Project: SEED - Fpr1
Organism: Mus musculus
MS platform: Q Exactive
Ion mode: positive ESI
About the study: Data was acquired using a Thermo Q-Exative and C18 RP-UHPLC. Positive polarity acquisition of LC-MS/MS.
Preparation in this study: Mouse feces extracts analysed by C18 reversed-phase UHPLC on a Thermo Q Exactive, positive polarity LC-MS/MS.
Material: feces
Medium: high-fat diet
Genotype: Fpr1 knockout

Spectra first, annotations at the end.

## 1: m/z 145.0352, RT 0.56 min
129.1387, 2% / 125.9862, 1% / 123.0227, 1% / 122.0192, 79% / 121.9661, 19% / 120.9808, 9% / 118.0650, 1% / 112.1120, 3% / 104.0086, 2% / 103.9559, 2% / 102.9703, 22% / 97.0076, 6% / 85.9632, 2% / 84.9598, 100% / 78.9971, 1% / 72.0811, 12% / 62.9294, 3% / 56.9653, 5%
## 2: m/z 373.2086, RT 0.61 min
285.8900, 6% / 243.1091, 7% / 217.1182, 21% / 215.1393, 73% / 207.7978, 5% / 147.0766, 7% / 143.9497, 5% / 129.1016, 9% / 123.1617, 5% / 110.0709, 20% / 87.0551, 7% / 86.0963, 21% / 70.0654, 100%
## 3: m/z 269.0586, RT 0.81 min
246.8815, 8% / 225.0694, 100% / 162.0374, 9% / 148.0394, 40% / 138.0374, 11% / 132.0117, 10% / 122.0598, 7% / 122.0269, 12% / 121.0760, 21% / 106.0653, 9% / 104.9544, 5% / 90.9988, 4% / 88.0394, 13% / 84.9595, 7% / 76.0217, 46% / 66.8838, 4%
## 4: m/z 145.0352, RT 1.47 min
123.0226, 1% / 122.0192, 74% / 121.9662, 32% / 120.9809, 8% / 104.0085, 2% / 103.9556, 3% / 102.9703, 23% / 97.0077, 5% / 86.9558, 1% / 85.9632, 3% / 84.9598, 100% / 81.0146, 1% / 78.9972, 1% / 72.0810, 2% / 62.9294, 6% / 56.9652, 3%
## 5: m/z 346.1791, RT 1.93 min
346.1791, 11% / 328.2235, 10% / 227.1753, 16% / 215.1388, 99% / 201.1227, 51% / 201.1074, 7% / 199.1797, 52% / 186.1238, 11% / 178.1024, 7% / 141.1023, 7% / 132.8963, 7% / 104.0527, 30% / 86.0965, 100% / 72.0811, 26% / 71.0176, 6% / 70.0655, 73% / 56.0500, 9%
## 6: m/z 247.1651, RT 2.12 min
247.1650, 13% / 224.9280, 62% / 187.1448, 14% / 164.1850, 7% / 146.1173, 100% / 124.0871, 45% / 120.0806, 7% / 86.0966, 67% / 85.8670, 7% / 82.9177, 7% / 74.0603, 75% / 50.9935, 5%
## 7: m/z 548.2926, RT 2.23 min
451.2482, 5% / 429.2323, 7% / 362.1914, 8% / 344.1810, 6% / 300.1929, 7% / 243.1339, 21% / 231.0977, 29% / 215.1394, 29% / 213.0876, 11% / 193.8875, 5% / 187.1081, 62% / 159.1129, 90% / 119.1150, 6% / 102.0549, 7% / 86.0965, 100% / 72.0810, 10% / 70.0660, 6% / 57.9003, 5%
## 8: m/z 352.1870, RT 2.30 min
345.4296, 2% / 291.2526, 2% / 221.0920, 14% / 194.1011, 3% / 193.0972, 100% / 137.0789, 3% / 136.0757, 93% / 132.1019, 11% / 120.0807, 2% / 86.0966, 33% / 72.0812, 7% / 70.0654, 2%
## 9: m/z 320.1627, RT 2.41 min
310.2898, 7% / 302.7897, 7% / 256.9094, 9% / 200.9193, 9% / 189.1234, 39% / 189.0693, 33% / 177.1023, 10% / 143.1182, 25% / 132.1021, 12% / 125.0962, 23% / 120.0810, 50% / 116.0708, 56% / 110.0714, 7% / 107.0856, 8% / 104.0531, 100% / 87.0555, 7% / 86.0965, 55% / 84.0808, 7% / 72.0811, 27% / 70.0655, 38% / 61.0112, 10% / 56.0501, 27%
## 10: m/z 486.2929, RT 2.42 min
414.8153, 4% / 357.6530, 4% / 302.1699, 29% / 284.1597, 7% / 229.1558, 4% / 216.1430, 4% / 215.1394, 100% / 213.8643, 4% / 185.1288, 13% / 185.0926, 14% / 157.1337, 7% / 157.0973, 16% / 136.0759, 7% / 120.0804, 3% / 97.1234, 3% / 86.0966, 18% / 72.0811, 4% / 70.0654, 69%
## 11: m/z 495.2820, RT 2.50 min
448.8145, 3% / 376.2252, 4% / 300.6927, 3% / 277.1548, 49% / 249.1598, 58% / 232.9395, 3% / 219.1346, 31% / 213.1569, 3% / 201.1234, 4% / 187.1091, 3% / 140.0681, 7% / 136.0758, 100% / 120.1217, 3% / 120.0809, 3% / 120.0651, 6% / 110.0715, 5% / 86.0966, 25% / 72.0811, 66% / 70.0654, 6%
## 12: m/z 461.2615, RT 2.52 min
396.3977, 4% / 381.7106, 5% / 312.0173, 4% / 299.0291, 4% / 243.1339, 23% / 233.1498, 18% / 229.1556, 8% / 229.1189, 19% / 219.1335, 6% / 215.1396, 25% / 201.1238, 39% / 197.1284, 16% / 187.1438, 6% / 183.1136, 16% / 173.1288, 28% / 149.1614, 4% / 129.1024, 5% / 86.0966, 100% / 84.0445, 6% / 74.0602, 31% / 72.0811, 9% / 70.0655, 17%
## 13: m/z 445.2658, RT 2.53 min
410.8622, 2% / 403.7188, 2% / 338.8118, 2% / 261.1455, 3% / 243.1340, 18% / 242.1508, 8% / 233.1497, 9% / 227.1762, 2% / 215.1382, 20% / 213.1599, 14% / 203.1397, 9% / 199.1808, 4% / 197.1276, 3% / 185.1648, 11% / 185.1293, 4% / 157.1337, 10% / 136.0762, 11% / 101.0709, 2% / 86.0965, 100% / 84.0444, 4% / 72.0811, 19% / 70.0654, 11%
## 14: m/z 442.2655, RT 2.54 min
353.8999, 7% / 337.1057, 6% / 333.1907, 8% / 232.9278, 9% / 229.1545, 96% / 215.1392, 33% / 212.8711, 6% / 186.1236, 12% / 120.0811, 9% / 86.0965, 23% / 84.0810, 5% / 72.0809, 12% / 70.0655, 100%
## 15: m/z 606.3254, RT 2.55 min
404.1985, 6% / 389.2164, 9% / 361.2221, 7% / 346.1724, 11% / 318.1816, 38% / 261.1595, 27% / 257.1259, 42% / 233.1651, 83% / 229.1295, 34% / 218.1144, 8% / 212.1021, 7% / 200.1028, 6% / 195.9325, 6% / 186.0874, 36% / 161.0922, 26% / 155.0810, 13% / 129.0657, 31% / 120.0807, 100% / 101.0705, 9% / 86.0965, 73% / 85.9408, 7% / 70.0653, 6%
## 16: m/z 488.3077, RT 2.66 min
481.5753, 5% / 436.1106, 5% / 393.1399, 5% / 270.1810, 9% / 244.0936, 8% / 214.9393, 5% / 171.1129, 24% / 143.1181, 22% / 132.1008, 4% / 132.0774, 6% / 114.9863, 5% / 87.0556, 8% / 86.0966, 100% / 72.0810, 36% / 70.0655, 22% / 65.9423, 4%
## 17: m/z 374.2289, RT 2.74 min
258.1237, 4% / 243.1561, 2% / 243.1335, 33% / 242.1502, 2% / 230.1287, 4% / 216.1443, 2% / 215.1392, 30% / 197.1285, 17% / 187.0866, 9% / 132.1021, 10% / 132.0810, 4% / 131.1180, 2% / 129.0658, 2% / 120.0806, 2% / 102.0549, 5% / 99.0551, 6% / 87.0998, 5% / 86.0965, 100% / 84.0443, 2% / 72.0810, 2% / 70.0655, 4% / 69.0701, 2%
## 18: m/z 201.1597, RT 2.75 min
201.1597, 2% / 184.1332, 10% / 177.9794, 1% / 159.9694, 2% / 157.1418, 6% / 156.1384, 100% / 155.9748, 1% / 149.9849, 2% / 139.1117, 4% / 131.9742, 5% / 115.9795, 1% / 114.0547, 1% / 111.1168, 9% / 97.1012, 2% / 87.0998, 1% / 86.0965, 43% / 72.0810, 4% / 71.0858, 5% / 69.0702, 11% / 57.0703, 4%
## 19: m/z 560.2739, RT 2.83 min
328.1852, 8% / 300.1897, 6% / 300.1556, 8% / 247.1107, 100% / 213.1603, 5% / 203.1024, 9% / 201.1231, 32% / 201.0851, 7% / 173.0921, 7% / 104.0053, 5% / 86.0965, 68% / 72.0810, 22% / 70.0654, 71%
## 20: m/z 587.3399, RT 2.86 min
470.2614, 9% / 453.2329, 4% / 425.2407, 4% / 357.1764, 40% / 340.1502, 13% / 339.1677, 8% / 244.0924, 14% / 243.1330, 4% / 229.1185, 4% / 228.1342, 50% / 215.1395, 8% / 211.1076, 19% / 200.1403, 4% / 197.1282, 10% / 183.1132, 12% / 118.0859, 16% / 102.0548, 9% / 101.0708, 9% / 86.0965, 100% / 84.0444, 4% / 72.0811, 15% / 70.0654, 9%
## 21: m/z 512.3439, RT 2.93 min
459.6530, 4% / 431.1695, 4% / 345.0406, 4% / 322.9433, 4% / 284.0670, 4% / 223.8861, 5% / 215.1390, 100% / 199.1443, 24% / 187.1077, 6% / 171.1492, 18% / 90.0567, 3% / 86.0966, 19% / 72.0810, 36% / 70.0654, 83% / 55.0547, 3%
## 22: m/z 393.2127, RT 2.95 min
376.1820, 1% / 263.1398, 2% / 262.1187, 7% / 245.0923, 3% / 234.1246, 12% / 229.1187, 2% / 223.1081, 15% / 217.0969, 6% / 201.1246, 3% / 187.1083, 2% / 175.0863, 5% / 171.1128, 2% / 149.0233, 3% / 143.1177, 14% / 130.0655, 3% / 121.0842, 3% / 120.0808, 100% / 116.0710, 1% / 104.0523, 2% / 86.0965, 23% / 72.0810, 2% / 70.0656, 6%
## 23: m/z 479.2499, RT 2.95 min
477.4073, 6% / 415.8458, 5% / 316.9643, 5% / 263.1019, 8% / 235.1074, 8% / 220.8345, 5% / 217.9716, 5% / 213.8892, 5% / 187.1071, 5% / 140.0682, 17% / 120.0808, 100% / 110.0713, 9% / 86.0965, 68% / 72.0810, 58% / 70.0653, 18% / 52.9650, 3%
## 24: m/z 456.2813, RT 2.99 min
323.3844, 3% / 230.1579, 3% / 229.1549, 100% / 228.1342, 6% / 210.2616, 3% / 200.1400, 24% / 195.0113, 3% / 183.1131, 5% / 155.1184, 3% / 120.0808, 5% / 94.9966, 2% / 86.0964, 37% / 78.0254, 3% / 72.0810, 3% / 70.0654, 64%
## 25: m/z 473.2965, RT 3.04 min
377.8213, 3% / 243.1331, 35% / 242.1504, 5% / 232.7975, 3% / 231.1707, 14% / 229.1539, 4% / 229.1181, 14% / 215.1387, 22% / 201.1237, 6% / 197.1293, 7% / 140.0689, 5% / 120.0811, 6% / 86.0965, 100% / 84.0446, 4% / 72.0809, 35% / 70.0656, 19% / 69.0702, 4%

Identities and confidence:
1 (145.0352): Unassigned.
2 (373.2086): Fragments: 217.1182 C9H17N2O4+, 215.1393 C10H19N2O3+, 129.1016 C6H13N2O+, 110.0709 C5H8N3+, 86.0963 C5H12N+, 70.0654 C4H8N+. C16H29N4O6+; most likely C16H28N4O6 as [M+H]+. No structure assigned. Confidence 0.95.
Structure candidates for C16H28N4O6 [M+H]+, most likely first: CC(NC(=O)C(N)CO)C(=O)N1CCCC1C(=O)NC(C(=O)O)C(C)C (in silico): 0.06 | CC(N)C(=O)NC(CO)C(=O)N1CCCC1C(=O)NC(C(=O)O)C(C)C (in silico): 0.06 | not listed: 0.88
3 (269.0586): C11H13N2O4S+; most likely C11H12N2O4S as [M+H]+. No structure assigned. Class: Carboxylic acids and derivatives.
4 (145.0352): No annotation.
5 (346.1791): C15H28N3O4S+; most likely C15H27N3O4S as [M+H]+. No structure assigned. Confidence 0.95.
Structure candidates for C15H27N3O4S [M+H]+, most likely first: Met-Pro-Val, CSCCC(N)C(=O)N1CCCC1C(=O)NC(C(=O)O)C(C)C: 0.32 | not listed: 0.68
6 (247.1651): C11H23N2O4+; most likely C11H22N2O4 as [M+H]+. No structure assigned. Class: Carboxylic acids and derivatives.
Structure candidates for C11H22N2O4 [M+H]+, most likely first: COC(=O)C(CC(C)C)NC(=O)C(N)C(C)O (in silico): 0.10 | CCC(C)C(NC(=O)C(N)C(C)O)C(=O)OC (in silico): 0.03 | not listed: 0.87
7 (548.2926): Fragments: 215.1394 C10H19N2O3+, 187.1081 C8H15N2O3+, 159.1129 C7H15N2O2+, 86.0965 C5H12N+. C23H42N5O10+; most likely C23H41N5O10 as [M+H]+. No structure assigned. Class: Carboxylic acids and derivatives. Confidence 0.91.
Structure candidates for C23H41N5O10 [M+H]+, most likely first: CC(C)CC(NC(=O)C(NC(=O)C(N)CO)C(C)C)C(=O)NC(CCC(=O)O)C(=O)NC(C(=O)O)C(C)O (in silico): 0.14 | not listed: 0.86
8 (352.1870): Fragment formulas: 193.0972 C10H13N2O2+, 136.0757 C8H10NO+. C17H26N3O5+; most likely C17H25N3O5 as [M+H]+. No structure assigned. Confidence 0.95.
Structure candidates for C17H25N3O5 [M+H]+, most likely first: Gly-Tyr-Ile, CCC(C)C(NC(=O)C(Cc1ccc(O)cc1)NC(=O)CN)C(=O)O: 0.11 | Gly-Tyr-Leu, CC(C)CC(NC(=O)C(Cc1ccc(O)cc1)NC(=O)CN)C(=O)O: 0.10 | not listed: 0.79
9 (320.1627): C13H26N3O4S+; most likely C13H25N3O4S as [M+H]+. No structure assigned. Class: Carboxylic acids and derivatives.
10 (486.2929): C22H40N5O7+; most likely C22H39N5O7 as [M+H]+. No structure assigned. Class: Polypeptides.
Structure candidates for C22H39N5O7 [M+H]+, most likely first: CC(C)CC(NC(=O)C(C)N)C(=O)NC(CO)C(=O)N1CCCC1C(=O)NC(C(=O)O)C(C)C (in silico): 0.06 | CC(C)CC(N)C(=O)NC(C)C(=O)NC(CO)C(=O)N1CCCC1C(=O)NC(C(=O)O)C(C)C (in silico): 0.06 | not listed: 0.88
11 (495.2820): C24H39N4O7+; most likely C24H38N4O7 as [M+H]+. No structure assigned. Confidence 0.99.
12 (461.2615): Fragment formulas: 201.1238 C9H17N2O3+, 173.1288 C8H17N2O2+, 86.0966 C5H12N+, 74.0602 C3H8NO+. C20H37N4O8+; most likely C20H36N4O8 as [M+H]+. No structure assigned. Confidence 0.95.
Structure candidates for C20H36N4O8 [M+H]+, most likely first: CC(C)CC(NC(=O)C(NC(=O)C(NC(=O)C(N)CCC(=O)O)C(C)C)C(C)O)C(=O)O (in silico): 0.08 | CCC(C)C(NC(=O)C(NC(=O)C(NC(=O)C(N)CCC(=O)O)C(C)C)C(C)O)C(=O)O (in silico): 0.03 | not listed: 0.89
13 (445.2658): C20H37N4O7+; most likely C20H36N4O7 as [M+H]+. No structure assigned.
14 (442.2655): Main product ions: 229.1545 C11H21N2O3+, 215.1392 C10H19N2O3+, 86.0965 C5H12N+, 70.0655 C4H8N+. C20H36N5O6+; most likely C20H35N5O6 as [M+H]+. No structure assigned. Confidence 0.96.
Structure candidates for C20H35N5O6 [M+H]+, most likely first: CCC(C)C(NC(=O)C1CCCN1C(=O)C(NC(=O)C(N)CC(N)=O)C(C)C)C(=O)O (in silico): 0.10 | CC(C)CC(NC(=O)C1CCCN1C(=O)C(NC(=O)C(N)CC(N)=O)C(C)C)C(=O)O (in silico): 0.05 | not listed: 0.85
15 (606.3254): C28H44N7O8+; most likely C28H43N7O8 as [M+H]+. No structure assigned. Class: Polypeptides.
16 (488.3077): C22H42N5O7+; most likely C22H41N5O7 as [M+H]+. No structure assigned. Confidence 0.95.
17 (374.2289): C17H32N3O6+; most likely C17H31N3O6 as [M+H]+. No structure assigned.
18 (201.1597): C10H21N2O2+; most likely C10H20N2O2 as [M+H]+. No structure assigned.
19 (560.2739): Fragment formulas: 247.1107 C10H19N2O3S+, 70.0654 C4H8N+. C24H42N5O8S+; most likely C24H41N5O8S as [M+H]+. No structure assigned. Confidence 0.95.
Structure candidates for C24H41N5O8S [M+H]+, most likely first: CCC(C)C(NC(=O)C(C)NC(=O)C(N)CCC(=O)O)C(=O)N1CCCC1C(=O)NC(CCSC)C(=O)O: 0.18 | CSCCC(NC(=O)C1CCCN1C(=O)C(CC(C)C)NC(=O)C(CCC(=O)O)NC(=O)C(C)N)C(=O)O (in silico): 0.05 | CCC(C)C(NC(=O)C(CCC(=O)O)NC(=O)C(C)N)C(=O)N1CCCC1C(=O)NC(CCSC)C(=O)O (in silico): 0.03 | not listed: 0.74
20 (587.3399): Assigned ions: 357.1764 C15H25N4O6+, 228.1342 C10H18N3O3+, 211.1076 C10H15N2O3+, 118.0859 C5H12NO2+, 86.0965 C5H12N+, 72.0811 C4H10N+. C26H47N6O9+; most likely C26H46N6O9 as [M+H]+. No structure assigned. Confidence 0.99.
21 (512.3439): C25H46N5O6+; most likely C25H45N5O6 as [M+H]+. No structure assigned.
22 (393.2127): Peaks explained: 120.0808 C8H10N+, 86.0965 C5H12N+. C19H29N4O5+; most likely C19H28N4O5 as [M+H]+. No structure assigned. Class: Polypeptides. Confidence 0.97.
23 (479.2499): Fragment formulas: 263.1019 C13H15N2O4+, 120.0808 C8H10N+, 110.0713 C5H8N3+, 86.0965 C5H12N+, 72.0810 C4H10N+, 70.0653 C4H8N+. C23H35N4O7+; most likely C23H34N4O7 as [M+H]+. No structure assigned. Class: Polypeptides. Confidence 0.95.
Structure candidates for C23H34N4O7 [M+H]+, most likely first: CC(C)C(NC(=O)C(NC(=O)C(CC(=O)O)NC(=O)C(N)Cc1ccccc1)C(C)C)C(=O)O (in silico): 0.13 | not listed: 0.87
24 (456.2813): Assigned ions: 229.1549 C11H21N2O3+, 70.0654 C4H8N+. C21H38N5O6+; most likely C21H37N5O6 as [M+H]+. No structure assigned. Confidence 0.99.
25 (473.2965): Fragments: 243.1331 C11H19N2O4+, 215.1387 C10H19N2O3+, 86.0965 C5H12N+, 72.0809 C4H10N+. C22H41N4O7+; most likely C22H40N4O7 as [M+H]+. No structure assigned. Confidence 0.97.
